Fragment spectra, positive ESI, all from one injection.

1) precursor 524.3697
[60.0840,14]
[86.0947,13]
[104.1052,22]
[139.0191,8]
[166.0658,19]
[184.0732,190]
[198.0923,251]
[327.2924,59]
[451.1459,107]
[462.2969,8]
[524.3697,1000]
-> The ion is C26H55NO7P+. Estimated probability 1.00. Eluted at 124 s.
Assigned peaks: 166.0658 C12H8N+ | 184.0732 C5H15NO4P+ | 198.0923 C13H12NO+ | 327.2924 C23H37N+• | 524.3697 C26H55NO7P+ (precursor)

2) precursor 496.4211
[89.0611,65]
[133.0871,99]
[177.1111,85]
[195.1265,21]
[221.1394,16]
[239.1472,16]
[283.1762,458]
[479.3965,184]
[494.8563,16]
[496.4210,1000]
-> Ion C26H58NO7+, likely [M+NH4]+ of C26H54O7; structure open. Class: Organooxygen compounds. Estimated probability 0.99. Eluted at 143 s.
Assigned peaks: 283.1762 C12H27O7+ | 479.3965 C26H55O7+ | 496.4210 C26H58NO7+ (precursor)
Structure candidates for C26H54O7 [M+NH4]+, most likely first: 3,6,9,12,15,18-Hexaoxadotriacontan-1-ol, CCCCCCCCCCCCCCOCCOCCOCCOCCOCCOCCO (30%) | CCCCCCCCCCCCC(C)OCCOCCOCCOCCOCCOCCO (in silico) (7%) | other (63%)

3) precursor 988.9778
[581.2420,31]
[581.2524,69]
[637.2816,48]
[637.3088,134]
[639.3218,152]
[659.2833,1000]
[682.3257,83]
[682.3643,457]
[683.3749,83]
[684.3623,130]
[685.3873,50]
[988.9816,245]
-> Unassigned. Eluted at 151 s.

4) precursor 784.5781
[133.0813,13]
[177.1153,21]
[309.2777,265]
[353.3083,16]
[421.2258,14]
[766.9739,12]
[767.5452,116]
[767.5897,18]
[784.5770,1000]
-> Ion C40H82NO13+, likely [M+NH4]+ of C40H78O13; structure open. Estimated probability 0.91. Eluted at 165 s.
Assigned peaks: 309.2777 C20H37O2+ | 784.5770 C40H82NO13+ (precursor)
Structure candidates for C40H78O13 [M+NH4]+, most likely first: CCCCCCCCC=CCCCCCCCC(=O)OCCOCCOCCOCCOCCOCCOCCOCCOCCOCCOCCO (in silico) (18%) | other (82%)

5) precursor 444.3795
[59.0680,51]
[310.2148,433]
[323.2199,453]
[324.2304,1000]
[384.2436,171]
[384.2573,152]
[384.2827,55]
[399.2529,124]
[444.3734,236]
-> Unassigned. Eluted at 184 s.

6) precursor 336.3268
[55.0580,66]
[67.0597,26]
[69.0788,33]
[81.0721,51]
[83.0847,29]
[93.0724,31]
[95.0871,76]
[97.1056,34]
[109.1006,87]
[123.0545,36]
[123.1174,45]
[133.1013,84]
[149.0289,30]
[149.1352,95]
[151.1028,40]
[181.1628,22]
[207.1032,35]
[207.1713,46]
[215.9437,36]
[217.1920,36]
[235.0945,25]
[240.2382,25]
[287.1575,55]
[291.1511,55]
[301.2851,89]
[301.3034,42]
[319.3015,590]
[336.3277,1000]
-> The ion is C22H42NO+. Estimated probability 0.98. Eluted at 227 s.
Assigned peaks: 109.1006 C8H13+ | 123.1174 C9H15+ | 133.1013 C10H13+ | 319.3015 C22H39O+ | 336.3277 C22H42NO+ (precursor)

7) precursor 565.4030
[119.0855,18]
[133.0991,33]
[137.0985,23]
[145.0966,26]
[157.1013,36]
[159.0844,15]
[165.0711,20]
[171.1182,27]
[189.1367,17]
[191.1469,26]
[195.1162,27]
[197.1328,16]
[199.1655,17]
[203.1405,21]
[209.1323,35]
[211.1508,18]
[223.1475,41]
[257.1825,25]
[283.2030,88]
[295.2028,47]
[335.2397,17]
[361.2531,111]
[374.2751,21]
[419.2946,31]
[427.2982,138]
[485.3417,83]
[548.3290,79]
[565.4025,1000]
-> The ion is C40H53O2+. Class: Prenol lipids. Estimated probability 0.96. Eluted at 244 s.
Assigned peaks: 119.0855 C9H11+ | 157.1013 C12H13+ | 165.0711 C13H9+ | 171.1182 C13H15+ | 195.1162 C15H15+ | 197.1328 C15H17+ | 209.1323 C16H17+ | 223.1475 C17H19+ | 335.2397 C24H31O+ | 361.2531 C26H33O+ | 419.2946 C29H39O2+ | 427.2982 C31H39O+ | 485.3417 C34H45O2+ | 565.4025 C40H53O2+ (precursor)

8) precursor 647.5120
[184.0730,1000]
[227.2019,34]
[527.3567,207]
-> Ion C35H72N2O6P+, likely [M+H]+ of C35H71N2O6P; structure open. Class: Sphingolipids. Estimated probability 0.96. Eluted at 259 s.
Assigned peaks: 184.0730 C5H15NO4P+

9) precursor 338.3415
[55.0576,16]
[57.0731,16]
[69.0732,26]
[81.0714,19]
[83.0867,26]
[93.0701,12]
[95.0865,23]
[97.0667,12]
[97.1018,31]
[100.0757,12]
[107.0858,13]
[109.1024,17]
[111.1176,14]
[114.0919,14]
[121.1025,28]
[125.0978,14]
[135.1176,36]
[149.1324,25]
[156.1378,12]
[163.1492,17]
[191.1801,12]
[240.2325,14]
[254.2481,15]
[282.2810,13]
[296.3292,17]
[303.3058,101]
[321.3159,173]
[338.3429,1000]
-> The ion is C22H44NO+. Estimated probability 1.00. Eluted at 265 s.
Assigned peaks: 83.0867 C6H11+ | 93.0701 C7H9+ | 95.0865 C7H11+ | 97.1018 C7H13+ | 100.0757 C5H10NO+ | 107.0858 C8H11+ | 109.1024 C8H13+ | 111.1176 C8H15+ | 114.0919 C6H12NO+ | 135.1176 C10H15+ | 149.1324 C11H17+ | 156.1378 C9H18NO+ | 163.1492 C12H19+ | 240.2325 C15H30NO+ | 254.2481 C16H32NO+ | 282.2810 C18H36NO+ | 303.3058 C22H39+ | 321.3159 C22H41O+ | 338.3429 C22H44NO+ (precursor)

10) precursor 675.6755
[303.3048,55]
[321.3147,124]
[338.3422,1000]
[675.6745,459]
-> The ion is C44H87N2O2+. Class: Fatty Acyls. Estimated probability 0.98. Eluted at 267 s.
Assigned peaks: 303.3048 C22H39+ | 321.3147 C22H41O+ | 338.3422 C22H44NO+ | 675.6745 C44H87N2O2+ (precursor)

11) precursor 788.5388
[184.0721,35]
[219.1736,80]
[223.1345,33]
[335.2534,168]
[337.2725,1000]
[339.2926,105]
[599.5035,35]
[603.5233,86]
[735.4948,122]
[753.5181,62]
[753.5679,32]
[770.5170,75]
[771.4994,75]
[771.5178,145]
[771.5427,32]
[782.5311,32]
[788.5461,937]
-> Ion C42H79NO10P+, likely [M+NH4]+ of C42H75O10P; structure open. Class: Glycerophospholipids. Estimated probability 0.94. Eluted at 296 s.
Assigned peaks: 219.1736 C15H23O+ | 337.2725 C21H37O3+ | 339.2926 C24H37N+• | 735.4948 C42H72O8P+ | 771.5178 C42H76O10P+ | 788.5461 C42H79NO10P+ (precursor)

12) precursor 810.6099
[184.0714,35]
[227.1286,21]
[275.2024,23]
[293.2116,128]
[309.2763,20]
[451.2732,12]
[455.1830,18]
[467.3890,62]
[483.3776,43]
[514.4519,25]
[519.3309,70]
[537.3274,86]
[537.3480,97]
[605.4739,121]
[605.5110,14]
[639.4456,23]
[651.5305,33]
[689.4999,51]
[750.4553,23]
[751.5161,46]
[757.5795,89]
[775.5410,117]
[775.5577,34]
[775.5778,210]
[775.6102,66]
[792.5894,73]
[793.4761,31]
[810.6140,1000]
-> No confident match or formula. Eluted at 298 s.

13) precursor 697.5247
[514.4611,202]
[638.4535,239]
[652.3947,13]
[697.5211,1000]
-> Unassigned. Eluted at 303 s.

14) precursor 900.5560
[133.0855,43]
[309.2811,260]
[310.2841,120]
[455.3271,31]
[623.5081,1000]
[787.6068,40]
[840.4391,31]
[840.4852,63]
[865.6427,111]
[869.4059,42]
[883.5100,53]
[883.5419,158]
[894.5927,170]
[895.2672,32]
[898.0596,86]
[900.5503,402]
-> Precursor ion composition C47H83NO13P+; no structure assigned. Eluted at 306 s.
Assigned peaks: 309.2811 C20H37O2+

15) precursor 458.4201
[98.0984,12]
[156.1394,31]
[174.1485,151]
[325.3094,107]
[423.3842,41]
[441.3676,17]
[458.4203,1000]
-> Ion C27H56NO4+, likely [M+H]+ of C27H55NO4; structure open. Estimated probability 0.93. Eluted at 309 s.
Assigned peaks: 156.1394 C9H18NO+ | 174.1485 C9H20NO2+ | 325.3094 C21H41O2+ | 423.3842 C27H51O3+ | 458.4203 C27H56NO4+ (precursor)
Structure candidates for C27H55NO4 [M+H]+, most likely first: CCCCCCCCCCCCCCCCCC(=O)OC(C)CN(CC(C)O)CC(C)O (in silico) (10%) | other (90%)

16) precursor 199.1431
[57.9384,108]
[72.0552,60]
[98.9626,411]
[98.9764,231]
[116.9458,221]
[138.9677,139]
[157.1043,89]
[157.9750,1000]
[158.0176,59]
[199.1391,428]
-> Not annotated. Eluted at 312 s.

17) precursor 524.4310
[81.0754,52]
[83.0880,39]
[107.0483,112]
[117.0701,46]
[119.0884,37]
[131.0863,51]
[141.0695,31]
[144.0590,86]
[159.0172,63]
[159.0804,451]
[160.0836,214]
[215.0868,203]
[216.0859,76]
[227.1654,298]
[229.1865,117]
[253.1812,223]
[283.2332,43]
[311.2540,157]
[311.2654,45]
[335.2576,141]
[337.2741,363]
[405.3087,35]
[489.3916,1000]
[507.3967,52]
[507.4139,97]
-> diacylglycerol; DG 28:3; C31H54O5; [M+NH4]+. Eluted at 313 s.
Assigned peaks: 117.0701 C9H9+ | 131.0863 C10H11+ | 159.0804 C11H11O+ | 216.0859 C9H14NO5+ | 227.1654 C13H23O3+ | 253.1812 C15H25O3+ | 335.2576 C21H35O3+ | 337.2741 C21H37O3+

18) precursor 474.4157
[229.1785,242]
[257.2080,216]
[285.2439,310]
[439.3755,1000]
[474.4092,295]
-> [M+NH4]+ of DG 10:0_14:0, C27H52O5 (rule-based lipid annotation). Eluted at 320 s.
Assigned peaks: 285.2439 C17H33O3+

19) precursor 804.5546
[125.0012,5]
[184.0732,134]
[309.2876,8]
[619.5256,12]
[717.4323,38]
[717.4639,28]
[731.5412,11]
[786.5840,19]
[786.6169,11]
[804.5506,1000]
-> Lipid: PC 38:7 (C46H78NO8P, [M+H]+). Eluted at 324 s.
Assigned peaks: 184.0732 C5H15NO4P+ | 731.5412 C44H76O6P+ | 804.5506 C46H79NO8P+ (precursor)

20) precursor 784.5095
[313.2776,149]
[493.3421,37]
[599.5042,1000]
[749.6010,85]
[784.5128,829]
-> Level 3: PS 36:4 | C42H74NO10P | [M+H]+. Eluted at 329 s.
Assigned peaks: 313.2776 C22H35N+• | 599.5042 C39H67O4+ | 784.5128 C42H75NO10P+ (precursor)

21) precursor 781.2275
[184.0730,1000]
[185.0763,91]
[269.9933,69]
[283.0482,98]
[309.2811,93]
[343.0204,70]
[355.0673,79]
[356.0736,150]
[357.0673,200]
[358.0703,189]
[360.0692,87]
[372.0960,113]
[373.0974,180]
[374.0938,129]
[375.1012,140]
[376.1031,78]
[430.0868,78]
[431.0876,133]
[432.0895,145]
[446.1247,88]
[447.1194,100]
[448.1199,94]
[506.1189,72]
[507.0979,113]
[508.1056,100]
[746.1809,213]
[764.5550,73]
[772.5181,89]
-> Unassigned. Eluted at 332 s.

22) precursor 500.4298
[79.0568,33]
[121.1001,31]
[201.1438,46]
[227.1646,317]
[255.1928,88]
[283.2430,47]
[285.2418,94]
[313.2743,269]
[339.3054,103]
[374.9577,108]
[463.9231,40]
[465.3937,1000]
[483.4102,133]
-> DG 10:1_16:0, C29H54O5, [M+NH4]+; diacylglycerol by its class-specific fragments. Eluted at 335 s.
Assigned peaks: 227.1646 C13H23O3+ | 285.2418 C17H33O3+ | 313.2743 C19H37O3+ | 465.3937 C29H53O4+

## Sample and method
Run type: pooled QC
Method: positive ion mode
Dataset: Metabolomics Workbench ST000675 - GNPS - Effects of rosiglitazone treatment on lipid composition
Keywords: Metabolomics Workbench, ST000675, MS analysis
